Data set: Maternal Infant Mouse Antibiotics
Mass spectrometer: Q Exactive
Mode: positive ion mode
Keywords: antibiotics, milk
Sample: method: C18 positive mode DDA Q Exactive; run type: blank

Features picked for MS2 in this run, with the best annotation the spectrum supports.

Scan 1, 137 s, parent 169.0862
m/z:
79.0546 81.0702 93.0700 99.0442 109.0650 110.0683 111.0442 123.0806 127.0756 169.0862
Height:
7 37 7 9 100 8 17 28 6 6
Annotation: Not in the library, but it fragments like 4-hydroxy-3-methylbenzoic acid (Cc1cc(C(=O)O)ccc1O) offset by +16.0313 = +CH4. Formula C9H12O3, [M+H]+. The link is tentative.
Peaks: 169.0862 precursor; 127.0756 C7H11O2+ (C2H2O lost); 123.0806 C8H11O+ (CH2O2 lost); 111.0442 C6H7O2+ (C3H6O lost); 109.0650 C7H9O+ (C2H4O2 lost); 93.0700 C7H9+ (C2H4O3 lost); 81.0702 C6H9+ (C3H4O3 lost); 79.0546 C6H7+ (C3H6O3 lost)

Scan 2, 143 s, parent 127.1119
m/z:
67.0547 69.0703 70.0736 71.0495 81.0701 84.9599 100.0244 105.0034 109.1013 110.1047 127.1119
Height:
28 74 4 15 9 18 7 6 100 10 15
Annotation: Ion formula C8H15O+; adduct and structure open. Confidence 1.00.
Peaks: 127.1119 precursor; 109.1013 C8H13+ (H2O lost); 81.0701 C6H9+ (C2H6O lost); 71.0495 C4H7O+ (C4H8 lost); 69.0703 C5H9+ (C3H6O lost); 67.0547 C5H7+ (C3H8O lost)
Ranked candidates for C8H14O [M+H]+: sulcatone, CC(=O)CCC=C(C)C: 0.32; 5-Octen-2-one, CCC=CCCC(C)=O: 0.05; 5-Methyl-5-hepten-2-one, CC=C(C)CCC(C)=O: 0.05; something else: 0.58

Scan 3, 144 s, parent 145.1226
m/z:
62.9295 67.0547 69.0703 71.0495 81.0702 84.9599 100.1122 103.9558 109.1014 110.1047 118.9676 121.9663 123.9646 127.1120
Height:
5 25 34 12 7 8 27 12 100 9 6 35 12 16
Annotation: Ion C8H17O2+, likely [M+H]+ of C8H16O2; structure open. Confidence 0.94.
Peaks: 127.1120 C8H15O+ (H2O lost); 109.1014 C8H13+ (2 H2O lost); 81.0702 C6H9+ (C2H8O2 lost); 71.0495 C4H7O+ (C4H10O lost); 69.0703 C5H9+ (C3H8O2 lost); 67.0547 C5H7+ (C3H10O2 lost)

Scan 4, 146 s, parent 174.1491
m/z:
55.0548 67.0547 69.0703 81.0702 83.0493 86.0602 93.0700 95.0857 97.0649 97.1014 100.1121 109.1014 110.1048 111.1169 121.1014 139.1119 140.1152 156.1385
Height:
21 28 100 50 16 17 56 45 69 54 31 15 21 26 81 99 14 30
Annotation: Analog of Allyl hexanoate (C=CCOC(=O)CCCCC); mass difference +17.0265, +H3N. Ion formula C9H20NO2+. The formula is firmer than the structure.
Peaks: 156.1385 C9H18NO+ (H2O lost); 139.1119 C9H15O+ (H2O + NH3 lost); 121.1014 C9H13+ (2 H2O + NH3 lost); 111.1169 C8H15+ (CH5NO2 lost); 100.1121 C6H14N+ (C3H6O2 lost); 97.1014 C7H13+ (C2H7NO2 lost); 97.0649 C6H9O+ (C3H11NO lost); 95.0857 C7H11+ (C2H9NO2 lost); 93.0700 C7H9+ (C2H11NO2 lost); 86.0602 C4H8NO+ (C5H12O lost); 83.0493 C5H7O+ (C4H13NO lost); 81.0702 C6H9+ (C3H11NO2 lost); 69.0703 C5H9+; 67.0547 C5H7+; 55.0548 C4H7+

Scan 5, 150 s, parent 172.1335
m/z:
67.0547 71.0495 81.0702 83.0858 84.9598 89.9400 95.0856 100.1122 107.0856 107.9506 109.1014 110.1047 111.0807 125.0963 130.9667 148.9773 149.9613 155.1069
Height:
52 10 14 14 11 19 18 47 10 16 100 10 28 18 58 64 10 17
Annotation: Ion formula C9H18NO2+; adduct and structure open. Confidence 0.99.
Peaks: 155.1069 C9H15O2+ (NH3 lost); 125.0963 C8H13O+ (CH5NO lost); 111.0807 C7H11O+ (C2H7NO lost); 109.1014 C8H13+ (CH5NO2 lost); 107.0856 C8H11+ (CH7NO2 lost); 95.0856 C7H11+ (C2H7NO2 lost); 83.0858 C6H11+ (C3H7NO2 lost); 81.0702 C6H9+ (C3H9NO2 lost); 71.0495 C4H7O+; 67.0547 C5H7+
